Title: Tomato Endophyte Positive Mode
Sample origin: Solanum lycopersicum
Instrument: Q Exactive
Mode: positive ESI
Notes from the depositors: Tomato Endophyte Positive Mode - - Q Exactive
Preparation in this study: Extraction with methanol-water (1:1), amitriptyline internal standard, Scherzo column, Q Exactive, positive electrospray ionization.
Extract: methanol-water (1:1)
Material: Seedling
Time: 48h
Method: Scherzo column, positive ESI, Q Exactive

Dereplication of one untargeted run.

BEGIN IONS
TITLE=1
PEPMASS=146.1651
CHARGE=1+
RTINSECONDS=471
72.0811 100 C4H10N+
75.0919 6 C3H11N2+
84.0809 7
112.1120 31
119.0492 5
123.9644 10
129.1386 13 C7H17N2+
146.1651 9 C7H20N3+ (precursor)
END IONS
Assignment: [M+H]+, C7H19N3, NCCCCNCCCN, spermidine [level 2]. Belongs to Organic nitrogen compounds / Organonitrogen compounds.

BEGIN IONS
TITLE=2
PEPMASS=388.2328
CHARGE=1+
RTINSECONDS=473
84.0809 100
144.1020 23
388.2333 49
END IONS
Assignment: Level 4: C19H34NO7+.

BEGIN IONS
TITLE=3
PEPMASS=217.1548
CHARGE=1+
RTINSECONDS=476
71.0858 15
84.0445 54 C4H6NO+
88.1121 100 C5H14N+
130.0499 22 C5H8NO3+
171.1492 17 C9H19N2O+
200.1281 78 C10H18NO3+
217.1548 16 C10H21N2O3+ (precursor)
END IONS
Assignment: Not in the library, but it fragments like Theanine (CCNC(=O)CCC(N)C(=O)O) offset by +42.0470 = +C3H6. 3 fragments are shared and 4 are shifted. Formula C10H20N2O3, [M+H]+. The scaffold is a hypothesis.
